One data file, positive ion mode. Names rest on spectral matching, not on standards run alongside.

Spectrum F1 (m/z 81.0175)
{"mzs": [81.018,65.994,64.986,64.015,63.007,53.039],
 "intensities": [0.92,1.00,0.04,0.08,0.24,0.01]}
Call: Unassigned. tR 1.3 min. Energy setting: 57.

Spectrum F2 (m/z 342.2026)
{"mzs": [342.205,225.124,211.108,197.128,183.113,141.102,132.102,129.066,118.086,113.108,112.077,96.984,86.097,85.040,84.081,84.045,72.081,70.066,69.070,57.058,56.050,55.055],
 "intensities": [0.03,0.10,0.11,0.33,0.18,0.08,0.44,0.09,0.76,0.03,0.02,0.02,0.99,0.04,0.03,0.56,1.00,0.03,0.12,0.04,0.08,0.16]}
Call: Composition C16H28N3O5+; not identified further. Likely class: Polypeptides. tR 1.3 min. Energy setting: 57.
Fragment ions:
m/z 55.055 C4H7+
m/z 56.050 C3H6N+
m/z 69.070 C5H9+
m/z 72.081 C4H10N+
m/z 84.045 C4H6NO+
m/z 85.040 C3H5N2O+
m/z 86.097 C5H12N+
m/z 118.086 C5H12NO2+
m/z 129.066 C5H9N2O2+
m/z 132.102 C6H14NO2+
m/z 141.102 C7H13N2O+
m/z 183.113 C9H15N2O2+
m/z 197.128 C10H17N2O2+
m/z 211.108 C10H15N2O3+
m/z 225.124 C11H17N2O3+
m/z 342.205 C16H28N3O5+ precursor
Structure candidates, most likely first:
Glu-Ile-Val, CCC(C)C(NC(=O)C(N)CCC(=O)O)C(=O)NC(C(=O)O)C(C)C as [M+H-H2O]+ (11%)
CCC(C)C(NC(=O)C1CCC(=O)N1)C(=O)NC(C(=O)O)C(C)C as [M+H]+ (in silico) (9%)
something else (80%)

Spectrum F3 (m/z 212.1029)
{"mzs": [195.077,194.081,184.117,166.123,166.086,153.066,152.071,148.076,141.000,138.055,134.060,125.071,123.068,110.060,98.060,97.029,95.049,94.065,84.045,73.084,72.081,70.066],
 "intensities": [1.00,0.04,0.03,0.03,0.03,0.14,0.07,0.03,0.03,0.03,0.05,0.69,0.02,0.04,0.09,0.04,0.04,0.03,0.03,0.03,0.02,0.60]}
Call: No confident match or formula. tR 1.3 min. Energy setting: 57.

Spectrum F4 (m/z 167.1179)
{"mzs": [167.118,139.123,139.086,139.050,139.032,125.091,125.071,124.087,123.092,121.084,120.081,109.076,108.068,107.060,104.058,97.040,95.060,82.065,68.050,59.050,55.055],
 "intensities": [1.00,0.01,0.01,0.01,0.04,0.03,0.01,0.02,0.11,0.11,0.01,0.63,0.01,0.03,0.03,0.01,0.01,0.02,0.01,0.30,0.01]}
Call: Composition C9H15N2O+; not identified further. tR 1.3 min. Energy setting: 57.
Fragment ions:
m/z 59.050 C3H7O+
m/z 107.060 C6H7N2+ (C3H8O lost)
m/z 109.076 C6H9N2+ (C3H6O lost)
m/z 123.092 C7H11N2+ (C2H4O lost)
m/z 167.118 C9H15N2O+ precursor

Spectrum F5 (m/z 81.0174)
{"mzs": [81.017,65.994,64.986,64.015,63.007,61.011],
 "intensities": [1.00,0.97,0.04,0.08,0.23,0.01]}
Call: Unassigned. tR 1.3 min. Energy setting: 57.

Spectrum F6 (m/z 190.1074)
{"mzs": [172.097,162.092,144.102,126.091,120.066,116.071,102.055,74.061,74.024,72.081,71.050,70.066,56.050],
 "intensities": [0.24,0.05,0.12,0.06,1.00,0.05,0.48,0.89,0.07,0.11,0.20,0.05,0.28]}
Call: Composition C8H16NO4+; not identified further. tR 1.4 min. Energy setting: 57.
Fragment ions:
m/z 56.050 C3H6N+
m/z 70.066 C4H8N+
m/z 71.050 C4H7O+
m/z 72.081 C4H10N+
m/z 74.024 C2H4NO2+
m/z 74.061 C3H8NO+
m/z 102.055 C4H8NO2+ (C4H8O2 lost)
m/z 116.071 C5H10NO2+ (C3H6O2 lost)
m/z 120.066 C4H10NO3+ (C4H6O lost)
m/z 126.091 C7H12NO+ (CH2O2 + H2O lost)
m/z 144.102 C7H14NO2+ (CH2O2 lost)
m/z 172.097 C8H14NO3+ (H2O lost)

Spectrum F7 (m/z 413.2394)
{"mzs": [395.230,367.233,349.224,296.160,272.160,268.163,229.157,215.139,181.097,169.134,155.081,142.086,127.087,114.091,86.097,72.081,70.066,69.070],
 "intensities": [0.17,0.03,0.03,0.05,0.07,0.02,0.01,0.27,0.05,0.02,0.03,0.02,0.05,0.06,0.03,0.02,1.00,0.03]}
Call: Likely formula C19H32N4O6 ([M+H]+, ion C19H33N4O6+). tR 1.4 min. Energy setting: 57.
Fragment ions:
m/z 70.066 C4H8N+
m/z 114.091 C6H12NO+
m/z 127.087 C6H11N2O+
m/z 181.097 C9H13N2O2+
m/z 215.139 C10H19N2O3+
m/z 272.160 C12H22N3O4+
m/z 395.230 C19H31N4O5+ (H2O lost)
Structure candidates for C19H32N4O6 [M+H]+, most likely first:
CCC(C)C(NC=O)C(=O)NCC(=O)N1CCCC1C(=O)NC(C(=O)O)C(C)C (in silico) (17%)
something else (83%)

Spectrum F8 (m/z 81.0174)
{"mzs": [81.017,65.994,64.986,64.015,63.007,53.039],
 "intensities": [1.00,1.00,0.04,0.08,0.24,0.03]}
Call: Unassigned. tR 1.4 min. Energy setting: 57.

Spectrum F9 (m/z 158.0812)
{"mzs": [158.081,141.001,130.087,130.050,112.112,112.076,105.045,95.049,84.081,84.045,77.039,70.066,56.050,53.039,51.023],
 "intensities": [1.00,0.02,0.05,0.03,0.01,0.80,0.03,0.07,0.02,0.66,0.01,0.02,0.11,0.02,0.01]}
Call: Composition C7H12NO3+; not identified further. tR 1.4 min. Energy setting: 57.
Fragment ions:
m/z 56.050 C3H6N+
m/z 84.045 C4H6NO+ (C3H6O2 lost)
m/z 95.049 C6H7O+ (CH5NO2 lost)
m/z 112.076 C6H10NO+ (CH2O2 lost)
m/z 130.087 C6H12NO2+ (CO lost)
m/z 158.081 C7H12NO3+ precursor
Structure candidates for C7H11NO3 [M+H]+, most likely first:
1-ethyl-5-oxopyrrolidine-2-carboxylic acid, CCN1C(=O)CCC1C(=O)O (13%)
something else (87%)

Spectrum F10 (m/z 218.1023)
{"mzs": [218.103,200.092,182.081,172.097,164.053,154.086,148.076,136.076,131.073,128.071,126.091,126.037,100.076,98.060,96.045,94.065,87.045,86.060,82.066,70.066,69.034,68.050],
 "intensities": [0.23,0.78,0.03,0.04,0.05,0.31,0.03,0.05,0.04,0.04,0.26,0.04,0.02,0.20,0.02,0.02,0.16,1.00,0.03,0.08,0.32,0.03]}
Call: Likely formula C9H15NO5 ([M+H]+, ion C9H16NO5+). tR 1.4 min. Energy setting: 57.
Fragment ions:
m/z 69.034 C4H5O+
m/z 70.066 C4H8N+
m/z 86.060 C4H8NO+
m/z 87.045 C4H7O2+
m/z 98.060 C5H8NO+
m/z 126.091 C7H12NO+ (C2H4O4 lost)
m/z 128.071 C6H10NO2+ (C3H6O3 lost)
m/z 136.076 C8H10NO+ (CH6O4 lost)
m/z 154.086 C8H12NO2+ (CH2O2 + H2O lost)
m/z 200.092 C9H14NO4+ (H2O lost)
m/z 218.103 C9H16NO5+ precursor

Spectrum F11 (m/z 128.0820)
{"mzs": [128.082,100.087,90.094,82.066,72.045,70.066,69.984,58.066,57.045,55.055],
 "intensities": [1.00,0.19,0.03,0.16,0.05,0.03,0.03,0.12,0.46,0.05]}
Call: Composition C5H10N3O+; not identified further. tR 1.5 min. Energy setting: 57.
Fragment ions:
m/z 55.055 C4H7+ (CH3N3O lost)
m/z 57.045 C2H5N2+ (C3H5NO lost)
m/z 58.066 C3H8N+ (C2H2N2O lost)
m/z 70.066 C4H8N+ (CH2N2O lost)
m/z 72.045 C3H6NO+ (C2H4N2 lost)
m/z 100.087 C4H10N3+ (CO lost)
m/z 128.082 C5H10N3O+ precursor
Structure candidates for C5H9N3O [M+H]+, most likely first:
2-imino-1,5-dimethylimidazolidin-4-one, CC1C(=O)NC(=N)N1C (8%)
2-imino-1,3-dimethylimidazolidin-4-one, CN1CC(=O)N(C)C1=N (6%)
5-methyl-2-methyliminoimidazolidin-4-one, CN=C1NC(=O)C(C)N1 (5%)
something else (81%)

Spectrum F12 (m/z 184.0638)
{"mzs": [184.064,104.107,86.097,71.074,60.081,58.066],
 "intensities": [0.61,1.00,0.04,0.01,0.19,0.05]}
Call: Composition C5H14NO4S+; not identified further. tR 1.5 min. Energy setting: 57.
Fragment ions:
m/z 58.066 C3H8N+
m/z 60.081 C3H10N+
m/z 104.107 C5H14NO+ (SO3 lost)
m/z 184.064 C5H14NO4S+ precursor

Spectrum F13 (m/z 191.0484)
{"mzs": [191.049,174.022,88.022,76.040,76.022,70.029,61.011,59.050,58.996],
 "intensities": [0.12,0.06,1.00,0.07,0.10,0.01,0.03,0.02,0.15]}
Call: Likely formula C6H10N2O3S ([M+H]+, ion C6H11N2O3S+). tR 1.5 min. Energy setting: 57.
Fragment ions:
m/z 58.996 C2H3S+
m/z 76.022 C2H6NS+
m/z 76.040 C2H6NO2+
m/z 88.022 C3H6NS+
m/z 174.022 C6H8NO3S+ (NH3 lost)
m/z 191.049 C6H11N2O3S+ precursor
Structure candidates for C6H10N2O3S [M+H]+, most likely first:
2-[[(4R)-1,3-thiazolidine-4-carbonyl]amino]acetic acid, O=C(O)CNC(=O)C1CSCN1 (in silico) (19%)
something else (81%)

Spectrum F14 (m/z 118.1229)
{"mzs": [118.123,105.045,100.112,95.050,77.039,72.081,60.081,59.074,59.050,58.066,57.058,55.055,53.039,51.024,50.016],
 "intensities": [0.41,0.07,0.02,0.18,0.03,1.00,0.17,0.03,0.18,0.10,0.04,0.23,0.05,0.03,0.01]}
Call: Composition C6H16NO+; not identified further. tR 1.5 min. Energy setting: 57.
Fragment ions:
m/z 53.039 C4H5+ (C2H11NO lost)
m/z 55.055 C4H7+ (C2H9NO lost)
m/z 58.066 C3H8N+ (C3H8O lost)
m/z 59.050 C3H7O+ (C3H9N lost)
m/z 60.081 C3H10N+ (C3H6O lost)
m/z 72.081 C4H10N+ (C2H6O lost)
m/z 118.123 C6H16NO+ precursor
Structure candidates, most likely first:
2-methylcholine, CC(O)C[N+](C)(C)C as [M]+ (30%)
3-(trimethylazaniumyl)propan-1-olate, C[N+](C)(C)CCC[O-] as [M+H]+ (3%)
something else (67%)

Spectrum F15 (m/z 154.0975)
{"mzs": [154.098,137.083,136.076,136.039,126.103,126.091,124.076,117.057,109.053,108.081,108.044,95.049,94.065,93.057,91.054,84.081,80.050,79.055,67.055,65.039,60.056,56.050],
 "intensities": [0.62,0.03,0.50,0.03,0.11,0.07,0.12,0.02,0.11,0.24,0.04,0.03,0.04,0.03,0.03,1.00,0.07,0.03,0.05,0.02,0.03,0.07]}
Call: Composition C7H12N3O+; not identified further. tR 1.5 min. Energy setting: 57.
Fragment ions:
m/z 56.050 C3H6N+ (C4H6N2O lost)
m/z 67.055 C5H7+ (C2H5N3O lost)
m/z 80.050 C5H6N+ (C2H6N2O lost)
m/z 84.081 C5H10N+ (C2H2N2O lost)
m/z 109.053 C6H7NO+•
m/z 126.103 C6H12N3+ (CO lost)
m/z 154.098 C7H12N3O+ precursor

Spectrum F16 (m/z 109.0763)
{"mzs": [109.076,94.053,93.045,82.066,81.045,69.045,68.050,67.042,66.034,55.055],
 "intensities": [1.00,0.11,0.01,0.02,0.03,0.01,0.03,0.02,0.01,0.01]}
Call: 2-Ethylpyrazine, C6H8N2, [M+H]+, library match (level 2). SMILES CCc1cnccn1 Isomers are not excluded. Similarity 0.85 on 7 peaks. tR 1.6 min. Energy setting: 57.
Fragment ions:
m/z 68.050 C4H6N+ (C2H3N lost)
m/z 81.045 C4H5N2+ (C2H4 lost)
m/z 82.066 C5H8N+ (HCN lost)
m/z 93.045 C5H5N2+ (CH4 lost)
m/z 94.053 C5H6N2+•
m/z 109.076 C6H9N2+ precursor

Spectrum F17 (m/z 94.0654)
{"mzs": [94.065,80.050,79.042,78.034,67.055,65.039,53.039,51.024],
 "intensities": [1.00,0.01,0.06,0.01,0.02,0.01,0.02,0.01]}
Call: Composition C6H8N+; not identified further. Likely class: Pyridines and derivatives. tR 1.6 min. Energy setting: 57.
Fragment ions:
m/z 51.024 C4H3+ (C2H5N lost)
m/z 53.039 C4H5+ (C2H3N lost)
m/z 65.039 C5H5+ (CH3N lost)
m/z 67.055 C5H7+ (HCN lost)
m/z 78.034 C5H4N+ (CH4 lost)
m/z 79.042 C5H5N+•
m/z 80.050 C5H6N+ (CH2 lost)
m/z 94.065 C6H8N+ precursor
Structure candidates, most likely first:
N-Methylpyridinium, C[n+]1ccccc1 as [M]+ (30%)
4-Methylpyridine, Cc1ccncc1 as [M+H]+ (5%)
3-Methylpyridine, Cc1cccnc1 as [M+H]+ (4%)
2-Methylpyridine, Cc1ccccn1 as [M+H]+ (3%)
something else (58%)

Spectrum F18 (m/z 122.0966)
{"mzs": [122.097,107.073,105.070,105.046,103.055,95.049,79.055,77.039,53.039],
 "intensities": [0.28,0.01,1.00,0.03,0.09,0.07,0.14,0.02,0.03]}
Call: No annotation. tR 1.6 min. Energy setting: 57.

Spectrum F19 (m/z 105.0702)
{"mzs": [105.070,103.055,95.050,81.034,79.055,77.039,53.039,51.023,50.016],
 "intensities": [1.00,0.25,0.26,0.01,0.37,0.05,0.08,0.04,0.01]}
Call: Composition C8H9+; not identified further. tR 1.6 min. Energy setting: 57.
Fragment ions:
m/z 51.023 C4H3+ (C4H6 lost)
m/z 53.039 C4H5+ (C4H4 lost)
m/z 77.039 C6H5+ (C2H4 lost)
m/z 79.055 C6H7+ (C2H2 lost)
m/z 105.070 C8H9+ precursor

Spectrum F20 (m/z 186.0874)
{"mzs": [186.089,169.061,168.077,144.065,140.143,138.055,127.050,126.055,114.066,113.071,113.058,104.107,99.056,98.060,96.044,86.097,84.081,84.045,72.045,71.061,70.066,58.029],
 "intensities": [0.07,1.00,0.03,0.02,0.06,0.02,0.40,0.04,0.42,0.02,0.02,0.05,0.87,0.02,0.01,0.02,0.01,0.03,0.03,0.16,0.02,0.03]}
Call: Composition C7H12N3O3+; not identified further. tR 1.6 min. Energy setting: 57.
Fragment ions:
m/z 71.061 C3H7N2+
m/z 99.056 C4H7N2O+ (C3H5NO2 lost)
m/z 114.066 C4H8N3O+ (C3H4O2 lost)
m/z 126.055 C6H8NO2+ (CH4N2O lost)
m/z 127.050 C5H7N2O2+ (C2H5NO lost)
m/z 169.061 C7H9N2O3+ (NH3 lost)
m/z 186.089 C7H12N3O3+ precursor
Structure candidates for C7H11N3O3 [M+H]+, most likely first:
2-(5-methyl-3,6-dioxopiperazin-2-yl)acetamide, CC1NC(=O)C(CC(N)=O)NC1=O (30%)
something else (70%)

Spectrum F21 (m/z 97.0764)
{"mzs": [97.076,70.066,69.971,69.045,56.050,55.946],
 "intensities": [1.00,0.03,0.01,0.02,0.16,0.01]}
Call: Composition C5H9N2+; not identified further. tR 1.6 min. Energy setting: 57.
Fragment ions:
m/z 56.050 C3H6N+ (C2H3N lost)
m/z 69.045 C3H5N2+ (C2H4 lost)
m/z 70.066 C4H8N+ (HCN lost)
m/z 97.076 C5H9N2+ precursor

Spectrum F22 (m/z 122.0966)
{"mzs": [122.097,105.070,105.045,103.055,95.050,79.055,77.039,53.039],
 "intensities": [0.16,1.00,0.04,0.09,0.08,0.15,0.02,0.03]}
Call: Unknown. tR 1.7 min. Energy setting: 57.

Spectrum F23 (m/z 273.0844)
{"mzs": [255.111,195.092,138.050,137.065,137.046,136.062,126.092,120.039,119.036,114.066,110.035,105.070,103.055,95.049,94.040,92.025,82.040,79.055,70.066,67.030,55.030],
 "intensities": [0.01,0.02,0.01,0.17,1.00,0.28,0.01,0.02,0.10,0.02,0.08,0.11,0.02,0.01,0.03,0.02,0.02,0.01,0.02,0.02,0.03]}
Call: Composition C10H9N8O2+; not identified further. tR 1.7 min. Energy setting: 57.
Fragment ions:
m/z 110.035 C4H4N3O+
m/z 119.036 C5H3N4+
m/z 136.062 C5H6N5+
m/z 137.046 C5H5N4O+

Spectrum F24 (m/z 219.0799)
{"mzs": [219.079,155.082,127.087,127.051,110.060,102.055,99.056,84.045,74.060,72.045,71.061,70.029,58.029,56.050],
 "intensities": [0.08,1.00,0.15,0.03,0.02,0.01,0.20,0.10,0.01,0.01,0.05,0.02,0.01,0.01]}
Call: Likely formula C8H14N2O3S ([M+H]+, ion C8H15N2O3S+). tR 1.7 min. Energy setting: 57.
Fragment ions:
m/z 71.061 C3H7N2+
m/z 84.045 C4H6NO+
m/z 99.056 C4H7N2O+
m/z 127.087 C6H11N2O+ (C2H4O2S lost)
m/z 155.082 C7H11N2O2+ (CH4OS lost)
m/z 219.079 C8H15N2O3S+ precursor
Structure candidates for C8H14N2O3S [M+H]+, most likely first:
CC1NC(=O)C(CC[S+](C)[O-])NC1=O (in silico) (10%)
something else (90%)

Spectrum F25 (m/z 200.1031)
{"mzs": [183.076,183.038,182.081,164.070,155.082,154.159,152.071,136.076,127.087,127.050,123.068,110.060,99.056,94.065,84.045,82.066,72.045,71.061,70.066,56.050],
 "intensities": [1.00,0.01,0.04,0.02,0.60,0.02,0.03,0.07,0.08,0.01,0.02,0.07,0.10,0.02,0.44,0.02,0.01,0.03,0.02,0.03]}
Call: Composition C8H14N3O3+; not identified further. tR 1.7 min. Energy setting: 57.
Fragment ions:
m/z 84.045 C4H6NO+
m/z 99.056 C4H7N2O+
m/z 110.060 C6H8NO+ (C2H6N2O2 lost)
m/z 127.087 C6H11N2O+ (C2H3NO2 lost)
m/z 155.082 C7H11N2O2+ (CH3NO lost)
m/z 183.076 C8H11N2O3+ (NH3 lost)
Structure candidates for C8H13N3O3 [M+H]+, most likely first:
3-[(2S,5S)-5-methyl-3,6-dioxopiperazin-2-yl]propanamide, CC1NC(=O)C(CCC(N)=O)NC1=O (27%)
something else (73%)

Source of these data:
Instrument: Thermo Q Exactive HF hybrid Orbitrap
Run type: medium control
Dose: 20 µM
Treatment: Midazolamhydrochloride
Medium: Brain Heart Infusion
Material: bacterial growth medium
Project: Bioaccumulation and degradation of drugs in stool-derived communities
